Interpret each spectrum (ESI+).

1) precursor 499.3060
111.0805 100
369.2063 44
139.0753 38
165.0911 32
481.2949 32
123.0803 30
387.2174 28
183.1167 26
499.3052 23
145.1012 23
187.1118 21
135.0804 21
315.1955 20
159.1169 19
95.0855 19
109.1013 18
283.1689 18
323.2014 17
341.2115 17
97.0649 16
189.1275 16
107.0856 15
Ion formula C30H43O6+; adduct and structure open. Likely class: Steroids and steroid derivatives. Confidence 1.00. Eluted at 3.0 min.
Peak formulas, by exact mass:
  m/z 499.3052 precursor
  m/z 481.2949 C30H41O5+
  m/z 387.2174 C23H31O5+
  m/z 369.2063 C23H29O4+
  m/z 341.2115 C22H29O3+
  m/z 323.2014 C22H27O2+
  m/z 315.1955 C20H27O3+
  m/z 283.1689 C19H23O2+
  m/z 189.1275 C13H17O+
  m/z 187.1118 C13H15O+
  m/z 183.1167 C14H15+
  m/z 165.0911 C10H13O2+
  m/z 159.1169 C12H15+
  m/z 145.1012 C11H13+
  m/z 139.0753 C8H11O2+
  m/z 135.0804 C9H11O+
  m/z 123.0803 C8H11O+
  m/z 111.0805 C7H11O+
  m/z 109.1013 C8H13+
  m/z 107.0856 C8H11+
  m/z 97.0649 C6H9O+
  m/z 95.0855 C7H11+

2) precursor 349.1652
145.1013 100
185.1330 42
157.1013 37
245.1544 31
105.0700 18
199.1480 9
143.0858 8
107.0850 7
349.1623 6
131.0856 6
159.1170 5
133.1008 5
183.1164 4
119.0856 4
Ion formula probably C19H25O6+. Confidence 0.51. Eluted at 3.3 min.
Peak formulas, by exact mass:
  m/z 349.1623 precursor
  m/z 245.1544 C16H21O2+
  m/z 199.1480 C15H19+
  m/z 185.1330 C14H17+
  m/z 183.1164 C14H15+
  m/z 159.1170 C12H15+
  m/z 157.1013 C12H13+
  m/z 145.1013 C11H13+
  m/z 143.0858 C11H11+
  m/z 133.1008 C10H13+
  m/z 131.0856 C10H11+
  m/z 119.0856 C9H11+
  m/z 107.0850 C8H11+
  m/z 105.0700 C8H9+

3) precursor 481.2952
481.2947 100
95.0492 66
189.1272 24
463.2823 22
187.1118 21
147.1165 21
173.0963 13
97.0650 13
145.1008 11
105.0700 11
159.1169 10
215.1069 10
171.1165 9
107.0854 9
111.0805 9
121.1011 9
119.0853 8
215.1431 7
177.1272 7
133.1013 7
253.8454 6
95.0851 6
Ion formula C30H41O5+; adduct and structure open. Likely class: Steroids and steroid derivatives. Possibly formed in the source. Confidence 1.00. Eluted at 3.6 min.
Peak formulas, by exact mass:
  m/z 481.2947 precursor
  m/z 215.1431 C15H19O+
  m/z 215.1069 C14H15O2+
  m/z 189.1272 C13H17O+
  m/z 187.1118 C13H15O+
  m/z 177.1272 C12H17O+
  m/z 173.0963 C12H13O+
  m/z 171.1165 C13H15+
  m/z 159.1169 C12H15+
  m/z 147.1165 C11H15+
  m/z 145.1008 C11H13+
  m/z 133.1013 C10H13+
  m/z 121.1011 C9H13+
  m/z 119.0853 C9H11+
  m/z 111.0805 C7H11O+
  m/z 107.0854 C8H11+
  m/z 105.0700 C8H9+
  m/z 97.0650 C6H9O+
  m/z 95.0851 C7H11+
  m/z 95.0492 C6H7O+

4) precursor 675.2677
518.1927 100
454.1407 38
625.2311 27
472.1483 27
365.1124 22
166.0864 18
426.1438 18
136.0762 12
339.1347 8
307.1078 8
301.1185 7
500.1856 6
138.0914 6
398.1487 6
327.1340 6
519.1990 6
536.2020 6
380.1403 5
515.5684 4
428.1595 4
C35H39N4O10+; most likely C35H38N4O10 as [M+H]+. No structure assigned. Likely class: Tetrapyrroles and derivatives. Confidence 0.97. Eluted at 3.2 min.
Peak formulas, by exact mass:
  m/z 625.2311 C34H33N4O8+
  m/z 536.2020 C28H30N3O8+
  m/z 518.1927 C28H28N3O7+
  m/z 500.1856 C33H26NO4+
  m/z 472.1483 C23H24N2O9+•
  m/z 454.1407 C26H20N3O5+
  m/z 428.1595 C25H22N3O4+
  m/z 426.1438 C25H20N3O4+
  m/z 398.1487 C24H20N3O3+
  m/z 380.1403 C24H18N3O2+
  m/z 365.1124 C20H17N2O5+
  m/z 339.1347 C19H19N2O4+
  m/z 327.1340 C18H19N2O4+
  m/z 307.1078 C18H15N2O3+
  m/z 301.1185 C16H17N2O4+
  m/z 166.0864 C9H12NO2+
  m/z 138.0914 C8H12NO+
  m/z 136.0762 C8H10NO+

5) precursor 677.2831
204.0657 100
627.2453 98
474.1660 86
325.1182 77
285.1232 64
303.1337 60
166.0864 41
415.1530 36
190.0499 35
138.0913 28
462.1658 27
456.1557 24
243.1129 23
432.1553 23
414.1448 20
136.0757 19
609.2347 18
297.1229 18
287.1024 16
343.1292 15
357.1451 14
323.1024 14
C35H41N4O10+; most likely C35H40N4O10 as [M+H]+. No structure assigned. Likely class: Tetrapyrroles and derivatives. Confidence 0.99. Eluted at 3.1 min.
Peak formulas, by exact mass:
  m/z 627.2453 C34H35N4O8+
  m/z 609.2347 C34H33N4O7+
  m/z 474.1660 C26H24N3O6+
  m/z 462.1658 C25H24N3O6+
  m/z 456.1557 C26H22N3O5+
  m/z 432.1553 C24H22N3O5+
  m/z 414.1448 C24H20N3O4+
  m/z 357.1451 C19H21N2O5+
  m/z 343.1292 C18H19N2O5+
  m/z 325.1182 C18H17N2O4+
  m/z 323.1024 C18H15N2O4+
  m/z 303.1337 C16H19N2O4+
  m/z 297.1229 C17H17N2O3+
  m/z 287.1024 C15H15N2O4+
  m/z 285.1232 C16H17N2O3+
  m/z 243.1129 C14H15N2O2+
  m/z 204.0657 C11H10NO3+
  m/z 190.0499 C10H8NO3+
  m/z 166.0864 C9H12NO2+
  m/z 138.0913 C8H12NO+
  m/z 136.0757 C8H10NO+

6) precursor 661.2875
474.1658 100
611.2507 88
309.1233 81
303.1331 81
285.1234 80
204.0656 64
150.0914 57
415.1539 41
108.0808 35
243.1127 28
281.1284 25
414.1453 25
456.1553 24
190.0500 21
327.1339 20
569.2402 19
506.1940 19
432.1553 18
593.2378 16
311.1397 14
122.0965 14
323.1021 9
C35H41N4O9+; most likely C35H40N4O9 as [M+H]+. No structure assigned. Likely class: Tetrapyrroles and derivatives. Confidence 0.99. Eluted at 3.6 min.
Candidates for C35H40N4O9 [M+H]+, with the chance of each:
  CCc1c(Cc2[nH]c3c(c2C)C(=O)C(C(=O)OC)C3c2[nH]c(C=C3NC(=O)C(C(O)CO)=C3C)c(C)c2CCC(=O)O)[nH]c(C=O)c1C (in silico) 0.20
  not listed 0.80
Peak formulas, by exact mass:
  m/z 611.2507 C34H35N4O7+
  m/z 569.2402 C32H33N4O6+
  m/z 474.1658 C26H24N3O6+
  m/z 456.1553 C26H22N3O5+
  m/z 432.1553 C24H22N3O5+
  m/z 415.1539 C26H23O5+
  m/z 414.1453 C24H20N3O4+
  m/z 327.1339 C18H19N2O4+
  m/z 323.1021 C18H15N2O4+
  m/z 311.1397 C18H19N2O3+
  m/z 309.1233 C18H17N2O3+
  m/z 303.1331 C16H19N2O4+
  m/z 285.1234 C16H17N2O3+
  m/z 281.1284 C17H17N2O2+
  m/z 243.1127 C14H15N2O2+
  m/z 204.0656 C11H10NO3+
  m/z 190.0500 C10H8NO3+
  m/z 150.0914 C9H12NO+
  m/z 122.0965 C8H12N+
  m/z 108.0808 C7H10N+

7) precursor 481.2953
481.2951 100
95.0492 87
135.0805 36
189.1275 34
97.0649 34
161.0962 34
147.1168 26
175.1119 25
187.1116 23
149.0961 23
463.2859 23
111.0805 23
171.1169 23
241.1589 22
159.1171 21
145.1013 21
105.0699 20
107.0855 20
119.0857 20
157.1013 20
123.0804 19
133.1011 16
Ion formula C30H41O5+; adduct and structure open. Likely class: Steroids and steroid derivatives. Possibly formed in the source. Confidence 1.00. Eluted at 3.5 min.
Peak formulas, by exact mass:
  m/z 481.2951 precursor
  m/z 463.2859 C30H39O4+
  m/z 241.1589 C17H21O+
  m/z 189.1275 C13H17O+
  m/z 187.1116 C13H15O+
  m/z 175.1119 C12H15O+
  m/z 171.1169 C13H15+
  m/z 161.0962 C11H13O+
  m/z 159.1171 C12H15+
  m/z 157.1013 C12H13+
  m/z 149.0961 C10H13O+
  m/z 147.1168 C11H15+
  m/z 145.1013 C11H13+
  m/z 135.0805 C9H11O+
  m/z 133.1011 C10H13+
  m/z 123.0804 C8H11O+
  m/z 119.0857 C9H11+
  m/z 111.0805 C7H11O+
  m/z 107.0855 C8H11+
  m/z 105.0699 C8H9+
  m/z 97.0649 C6H9O+
  m/z 95.0492 C6H7O+

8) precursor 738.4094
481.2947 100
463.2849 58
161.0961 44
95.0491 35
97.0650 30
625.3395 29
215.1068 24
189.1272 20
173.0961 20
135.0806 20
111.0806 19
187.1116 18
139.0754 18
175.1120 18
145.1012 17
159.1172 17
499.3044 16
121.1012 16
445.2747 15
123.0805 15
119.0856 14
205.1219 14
Level 3: C38H56O13 | [M+NH4]+ | Cucurbitacin B 2-O-beta-D-glucoside or isomer | O=C1CC2(C)C(C(C)(O)C(=O)C=CC(C)(C)OC(C)=O)C(O)CC2(C)C2CC=C3C(CC(OC4OC(CO)C(O)C(O)C4O)C(=O)C3(C)C)C12C. Class: Lipids and lipid-like molecules / Steroids and steroid derivatives. Eluted at 3.5 min.
Peak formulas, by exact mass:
  m/z 481.2947 C30H41O5+
  m/z 189.1272 C13H17O+
  m/z 187.1116 C13H15O+
  m/z 175.1120 C12H15O+
  m/z 161.0961 C11H13O+
  m/z 159.1172 C12H15+
  m/z 145.1012 C11H13+
  m/z 139.0754 C8H11O2+
  m/z 135.0806 C9H11O+
  m/z 123.0805 C8H11O+
  m/z 121.1012 C9H13+
  m/z 119.0856 C9H11+
  m/z 111.0806 C7H11O+
  m/z 97.0650 C6H9O+
  m/z 95.0491 C6H7O+

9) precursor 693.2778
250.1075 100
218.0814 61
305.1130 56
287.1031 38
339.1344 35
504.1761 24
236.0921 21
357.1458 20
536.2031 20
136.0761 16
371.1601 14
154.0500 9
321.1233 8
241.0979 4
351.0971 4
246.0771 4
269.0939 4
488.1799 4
Ion formula C35H41N4O11+; adduct and structure open. Another ion of the same compound would help confirm this. Confidence 0.90. Eluted at 3.2 min.
Peak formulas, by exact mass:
  m/z 536.2031 C28H30N3O8+
  m/z 504.1761 C27H26N3O7+
  m/z 371.1601 C20H23N2O5+
  m/z 357.1458 C19H21N2O5+
  m/z 351.0971 C19H15N2O5+
  m/z 339.1344 C19H19N2O4+
  m/z 321.1233 C19H17N2O3+
  m/z 305.1130 C15H17N2O5+
  m/z 287.1031 C15H15N2O4+
  m/z 250.1075 C13H16NO4+
  m/z 246.0771 C13H12NO4+
  m/z 241.0979 C14H13N2O2+
  m/z 236.0921 C12H14NO4+
  m/z 218.0814 C12H12NO3+
  m/z 154.0500 C7H8NO3+
  m/z 136.0761 C8H10NO+

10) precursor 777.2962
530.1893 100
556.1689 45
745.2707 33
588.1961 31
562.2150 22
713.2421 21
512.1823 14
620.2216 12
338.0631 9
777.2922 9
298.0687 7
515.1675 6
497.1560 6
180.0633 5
Unknown. Eluted at 3.1 min.

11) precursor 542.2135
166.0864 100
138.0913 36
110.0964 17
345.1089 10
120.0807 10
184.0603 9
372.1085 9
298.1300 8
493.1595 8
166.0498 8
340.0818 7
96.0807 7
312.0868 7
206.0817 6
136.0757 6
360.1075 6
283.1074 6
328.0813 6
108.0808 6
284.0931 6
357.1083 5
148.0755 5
C27H32N3O9+; most likely C27H31N3O9 as [M+H]+. No structure assigned. Likely class: Tetrapyrroles and derivatives. Confidence 0.95. Eluted at 3.0 min.
Peak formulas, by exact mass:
  m/z 493.1595 C26H25N2O8+
  m/z 372.1085 C19H18NO7+
  m/z 360.1075 C18H18NO7+
  m/z 357.1083 C18H17N2O6+
  m/z 345.1089 C17H17N2O6+
  m/z 340.0818 C18H14NO6+
  m/z 328.0813 C17H14NO6+
  m/z 312.0868 C17H14NO5+
  m/z 283.1074 C16H15N2O3+
  m/z 206.0817 C11H12NO3+
  m/z 184.0603 C8H10NO4+
  m/z 166.0864 C9H12NO2+
  m/z 166.0498 C8H8NO3+
  m/z 148.0755 C9H10NO+
  m/z 138.0913 C8H12NO+
  m/z 136.0757 C8H10NO+
  m/z 120.0807 C8H10N+
  m/z 110.0964 C7H12N+
  m/z 108.0808 C7H10N+
  m/z 96.0807 C6H10N+

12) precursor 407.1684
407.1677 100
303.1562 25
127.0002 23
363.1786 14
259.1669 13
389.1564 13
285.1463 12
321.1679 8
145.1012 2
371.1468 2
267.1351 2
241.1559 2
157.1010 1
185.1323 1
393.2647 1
C19H28NaO8+; most likely C19H28O8 as [M+Na]+. No structure assigned. Confidence 1.00. Eluted at 3.3 min.
Peak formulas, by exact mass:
  m/z 407.1677 precursor
  m/z 389.1564 C19H26NaO7+
  m/z 363.1786 C18H28NaO6+
  m/z 321.1679 C16H26NaO5+
  m/z 303.1562 C16H24NaO4+
  m/z 285.1463 C16H22NaO3+
  m/z 267.1351 C16H20NaO2+
  m/z 259.1669 C15H24NaO2+
  m/z 241.1559 C15H22NaO+
  m/z 185.1323 C14H17+
  m/z 157.1010 C12H13+
  m/z 145.1012 C11H13+
  m/z 127.0002 C3H4NaO4+

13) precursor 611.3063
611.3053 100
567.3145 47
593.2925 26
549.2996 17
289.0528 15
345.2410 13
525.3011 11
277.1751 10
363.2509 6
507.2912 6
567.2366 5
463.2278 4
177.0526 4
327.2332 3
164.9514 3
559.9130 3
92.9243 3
C29H48NaO12+; most likely C29H48O12 as [M+Na]+. No structure assigned. Likely class: Prenol lipids. Confidence 0.97. Eluted at 3.4 min.
Peak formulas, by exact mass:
  m/z 611.3053 precursor
  m/z 593.2925 C29H46NaO11+
  m/z 567.3145 C28H48NaO10+
  m/z 507.2912 C26H44NaO8+
  m/z 363.2509 C20H36NaO4+
  m/z 345.2410 C20H34NaO3+
  m/z 327.2332 C22H31O2+
  m/z 289.0528 C9H14NaO9+
  m/z 177.0526 C8H10NaO3+

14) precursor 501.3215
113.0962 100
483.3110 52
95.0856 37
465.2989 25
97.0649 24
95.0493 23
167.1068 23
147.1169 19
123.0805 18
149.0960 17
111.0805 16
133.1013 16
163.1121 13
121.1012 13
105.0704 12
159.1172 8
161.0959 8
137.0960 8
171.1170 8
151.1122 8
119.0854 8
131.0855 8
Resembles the [M+H-H2O]+ spectrum of 3-Epi-Isocucurbitacin D (CC(C)(O)C=CC(=O)C(C)(O)C1C(O)CC2(C)C3CC=C4C(CC(=O)C(O)C4(C)C)C3(C)C(=O)CC12C, m/z 499.3054); the precursor differs by +H2. 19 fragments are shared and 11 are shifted. That gives C30H45O6+. The formula is firmer than the structure. Eluted at 3.7 min.
Peak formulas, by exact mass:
  m/z 483.3110 C30H43O5+
  m/z 465.2989 C30H41O4+
  m/z 171.1170 C13H15+
  m/z 167.1068 C10H15O2+
  m/z 163.1121 C11H15O+
  m/z 161.0959 C11H13O+
  m/z 159.1172 C12H15+
  m/z 151.1122 C10H15O+
  m/z 149.0960 C10H13O+
  m/z 147.1169 C11H15+
  m/z 137.0960 C9H13O+
  m/z 133.1013 C10H13+
  m/z 123.0805 C8H11O+
  m/z 121.1012 C9H13+
  m/z 119.0854 C9H11+
  m/z 113.0962 C7H13O+
  m/z 111.0805 C7H11O+
  m/z 105.0704 C8H9+
  m/z 97.0649 C6H9O+
  m/z 95.0856 C7H11+
  m/z 95.0493 C6H7O+

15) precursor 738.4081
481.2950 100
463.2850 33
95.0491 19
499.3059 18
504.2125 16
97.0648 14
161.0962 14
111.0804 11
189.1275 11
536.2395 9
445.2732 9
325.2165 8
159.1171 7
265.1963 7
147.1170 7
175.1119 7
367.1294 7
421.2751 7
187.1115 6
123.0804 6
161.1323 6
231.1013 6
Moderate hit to Cucurbitacin B 2-O-beta-D-glucoside, CC(=O)OC(C)(C)C=CC(=O)C(C)(O)C1C(O)CC2(C)C3CC=C4C(CC(OC5OC(CO)C(O)C(O)C5O)C(=O)C4(C)C)C3(C)C(=O)CC12C; C38H56O13 as [M+NH4]+. The formula is firmer than the structure. (Steroids and steroid derivatives). Eluted at 3.6 min.
Peak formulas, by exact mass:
  m/z 481.2950 C30H41O5+
  m/z 421.2751 C28H37O3+
  m/z 325.2165 C22H29O2+
  m/z 231.1013 C14H15O3+
  m/z 189.1275 C13H17O+
  m/z 187.1115 C13H15O+
  m/z 175.1119 C12H15O+
  m/z 161.1323 C12H17+
  m/z 161.0962 C11H13O+
  m/z 159.1171 C12H15+
  m/z 147.1170 C11H15+
  m/z 123.0804 C8H11O+
  m/z 111.0804 C7H11O+
  m/z 97.0648 C6H9O+
  m/z 95.0491 C6H7O+

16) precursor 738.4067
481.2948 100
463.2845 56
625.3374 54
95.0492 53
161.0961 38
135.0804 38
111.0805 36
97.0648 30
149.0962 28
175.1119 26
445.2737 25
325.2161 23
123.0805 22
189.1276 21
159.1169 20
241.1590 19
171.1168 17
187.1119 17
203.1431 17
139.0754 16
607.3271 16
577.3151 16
Level 3: C38H56O13 | [M+NH4]+ | Cucurbitacin B 2-O-beta-D-glucoside or isomer | CC(=O)OC(C)(C)C=CC(=O)C(C)(O)C1C(O)CC2(C)C3CC=C4C(CC(OC5OC(CO)C(O)C(O)C5O)C(=O)C4(C)C)C3(C)C(=O)CC12C. Compound class: Lipids and lipid-like molecules > Steroids and steroid derivatives. Eluted at 3.5 min.
Peak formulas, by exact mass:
  m/z 481.2948 C30H41O5+
  m/z 325.2161 C22H29O2+
  m/z 241.1590 C17H21O+
  m/z 203.1431 C14H19O+
  m/z 189.1276 C13H17O+
  m/z 187.1119 C13H15O+
  m/z 175.1119 C12H15O+
  m/z 171.1168 C13H15+
  m/z 161.0961 C11H13O+
  m/z 159.1169 C12H15+
  m/z 149.0962 C10H13O+
  m/z 139.0754 C8H11O2+
  m/z 135.0804 C9H11O+
  m/z 123.0805 C8H11O+
  m/z 111.0805 C7H11O+
  m/z 97.0648 C6H9O+
  m/z 95.0492 C6H7O+

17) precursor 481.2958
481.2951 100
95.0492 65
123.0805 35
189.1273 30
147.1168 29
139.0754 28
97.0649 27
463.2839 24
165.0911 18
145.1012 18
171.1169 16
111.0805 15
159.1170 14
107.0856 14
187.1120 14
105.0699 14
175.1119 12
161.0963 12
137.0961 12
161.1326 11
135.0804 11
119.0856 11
Ion formula C30H41O5+; adduct and structure open. Likely class: Steroids and steroid derivatives. Possibly formed in the source. Confidence 1.00. Eluted at 3.2 min.
Peak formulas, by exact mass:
  m/z 481.2951 precursor
  m/z 463.2839 C30H39O4+
  m/z 189.1273 C13H17O+
  m/z 187.1120 C13H15O+
  m/z 175.1119 C12H15O+
  m/z 171.1169 C13H15+
  m/z 165.0911 C10H13O2+
  m/z 161.1326 C12H17+
  m/z 161.0963 C11H13O+
  m/z 159.1170 C12H15+
  m/z 147.1168 C11H15+
  m/z 145.1012 C11H13+
  m/z 139.0754 C8H11O2+
  m/z 137.0961 C9H13O+
  m/z 135.0804 C9H11O+
  m/z 123.0805 C8H11O+
  m/z 119.0856 C9H11+
  m/z 111.0805 C7H11O+
  m/z 107.0856 C8H11+
  m/z 105.0699 C8H9+
  m/z 97.0649 C6H9O+
  m/z 95.0492 C6H7O+

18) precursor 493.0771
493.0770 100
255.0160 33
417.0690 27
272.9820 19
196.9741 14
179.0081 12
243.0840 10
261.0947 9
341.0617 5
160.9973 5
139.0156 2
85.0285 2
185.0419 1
Unknown. Eluted at 3.0 min.

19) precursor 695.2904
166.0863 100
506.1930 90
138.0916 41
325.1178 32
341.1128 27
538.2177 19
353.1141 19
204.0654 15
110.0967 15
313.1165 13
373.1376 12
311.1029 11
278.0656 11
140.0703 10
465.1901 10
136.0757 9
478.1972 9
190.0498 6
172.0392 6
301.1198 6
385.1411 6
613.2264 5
C35H43N4O11+; most likely C35H42N4O11 as [M+H]+. No structure assigned. Likely class: Tetrapyrroles and derivatives. Confidence 0.93. Eluted at 3.0 min.
Peak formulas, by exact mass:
  m/z 538.2177 C28H32N3O8+
  m/z 506.1930 C27H28N3O7+
  m/z 478.1972 C26H28N3O6+
  m/z 465.1901 C27H29O7+
  m/z 373.1376 C16H23NO9+•
  m/z 353.1141 C19H17N2O5+
  m/z 341.1128 C18H17N2O5+
  m/z 325.1178 C18H17N2O4+
  m/z 313.1165 C14H19NO7+•
  m/z 311.1029 C17H15N2O4+
  m/z 278.0656 C13H12NO6+
  m/z 204.0654 C11H10NO3+
  m/z 190.0498 C10H8NO3+
  m/z 172.0392 C10H6NO2+
  m/z 166.0863 C9H12NO2+
  m/z 140.0703 C7H10NO2+
  m/z 138.0916 C8H12NO+
  m/z 136.0757 C8H10NO+
  m/z 110.0967 C7H12N+

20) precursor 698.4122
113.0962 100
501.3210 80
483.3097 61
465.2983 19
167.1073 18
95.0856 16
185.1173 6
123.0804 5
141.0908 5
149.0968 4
C36H60NO12+; most likely C36H56O12 as [M+NH4]+. No structure assigned. Likely class: Steroids and steroid derivatives. Confidence 0.99. Eluted at 3.3 min.
Candidates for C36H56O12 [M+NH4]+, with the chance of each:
  CC(C)(O)CCC(=O)C(C)(O)C1C(O)CC2(C)C3CC=C4C(CC(OC5OC(CO)C(O)C(O)C5O)C(=O)C4(C)C)C3(C)C(=O)CC12C 0.13
  not listed 0.87
Peak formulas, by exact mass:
  m/z 501.3210 C30H45O6+
  m/z 185.1173 C10H17O3+
  m/z 167.1073 C10H15O2+
  m/z 149.0968 C10H13O+
  m/z 141.0908 C8H13O2+
  m/z 123.0804 C8H11O+
  m/z 113.0962 C7H13O+
  m/z 95.0856 C7H11+

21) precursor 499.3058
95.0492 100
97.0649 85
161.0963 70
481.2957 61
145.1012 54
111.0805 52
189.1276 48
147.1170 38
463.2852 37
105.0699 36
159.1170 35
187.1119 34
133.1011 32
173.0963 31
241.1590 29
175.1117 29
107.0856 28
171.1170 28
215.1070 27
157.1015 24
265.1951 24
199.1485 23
Ion formula C30H43O6+; adduct and structure open. Likely class: Steroids and steroid derivatives. Confidence 1.00. Eluted at 3.5 min.
Peak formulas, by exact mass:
  m/z 481.2957 C30H41O5+
  m/z 463.2852 C30H39O4+
  m/z 265.1951 C20H25+
  m/z 241.1590 C17H21O+
  m/z 215.1070 C14H15O2+
  m/z 199.1485 C15H19+
  m/z 189.1276 C13H17O+
  m/z 187.1119 C13H15O+
  m/z 175.1117 C12H15O+
  m/z 173.0963 C12H13O+
  m/z 171.1170 C13H15+
  m/z 161.0963 C11H13O+
  m/z 159.1170 C12H15+
  m/z 157.1015 C12H13+
  m/z 147.1170 C11H15+
  m/z 145.1012 C11H13+
  m/z 133.1011 C10H13+
  m/z 111.0805 C7H11O+
  m/z 107.0856 C8H11+
  m/z 105.0699 C8H9+
  m/z 97.0649 C6H9O+
  m/z 95.0492 C6H7O+

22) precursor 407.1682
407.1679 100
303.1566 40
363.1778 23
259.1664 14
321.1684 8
C19H28NaO8+; most likely C19H28O8 as [M+Na]+. No structure assigned. Confidence 0.99. Eluted at 3.5 min.
Peak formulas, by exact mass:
  m/z 407.1679 precursor
  m/z 363.1778 C18H28NaO6+
  m/z 321.1684 C16H26NaO5+
  m/z 303.1566 C16H24NaO4+
  m/z 259.1664 C15H24NaO2+

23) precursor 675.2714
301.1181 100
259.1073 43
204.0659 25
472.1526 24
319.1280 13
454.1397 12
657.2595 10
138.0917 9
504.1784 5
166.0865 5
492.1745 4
Best formula C35H41F3N2O6S as [M+H]+; not identified further. Eluted at 3.4 min.
Peak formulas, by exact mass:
  m/z 657.2595 C35H40F3N2O5S+

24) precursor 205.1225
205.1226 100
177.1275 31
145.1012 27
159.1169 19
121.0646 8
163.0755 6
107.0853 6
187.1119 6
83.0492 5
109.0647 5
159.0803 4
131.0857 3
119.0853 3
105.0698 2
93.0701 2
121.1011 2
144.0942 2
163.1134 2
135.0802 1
Ion formula C13H17O2+; adduct and structure open. Possibly formed in the source. Confidence 1.00. Eluted at 3.5 min.
Peak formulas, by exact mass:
  m/z 205.1226 precursor
  m/z 187.1119 C13H15O+
  m/z 177.1275 C12H17O+
  m/z 163.0755 C10H11O2+
  m/z 159.1169 C12H15+
  m/z 159.0803 C11H11O+
  m/z 145.1012 C11H13+
  m/z 135.0802 C9H11O+
  m/z 131.0857 C10H11+
  m/z 121.1011 C9H13+
  m/z 121.0646 C8H9O+
  m/z 119.0853 C9H11+
  m/z 109.0647 C7H9O+
  m/z 107.0853 C8H11+
  m/z 105.0698 C8H9+
  m/z 93.0701 C7H9+
  m/z 83.0492 C5H7O+

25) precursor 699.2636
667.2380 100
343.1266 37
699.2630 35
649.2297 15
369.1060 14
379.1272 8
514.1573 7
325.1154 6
C35H40N4NaO10+; most likely C35H40N4O10 as [M+Na]+. No structure assigned. Likely class: Tetrapyrroles and derivatives. Confidence 0.99. Eluted at 3.1 min.
Candidates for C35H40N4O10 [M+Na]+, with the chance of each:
  Ep-PxB-3, COC(=O)C1C(=O)c2c([nH]c(Cc3[nH]c(C=O)c(C)c3CCO)c2C)C1c1[nH]c(C=C2NC(=O)C(C(O)CO)=C2C)c(C)c1CCC(=O)O (in silico) 0.21
  not listed 0.79
Peak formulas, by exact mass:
  m/z 699.2630 precursor
  m/z 667.2380 C34H36N4NaO9+
  m/z 514.1573 C26H25N3NaO7+
  m/z 379.1272 C19H20N2NaO5+
  m/z 369.1060 C17H18N2NaO6+
  m/z 343.1266 C16H20N2NaO5+

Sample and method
Organism or sample type: Cucumis melo
Acquired on: Q Exactive
Study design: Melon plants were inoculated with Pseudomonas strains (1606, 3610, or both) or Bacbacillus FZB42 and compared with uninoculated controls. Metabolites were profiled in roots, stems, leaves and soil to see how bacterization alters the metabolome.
Run details: material: leaf 5; treatment: Pseudomonas 1606
Dataset: bacterized plants
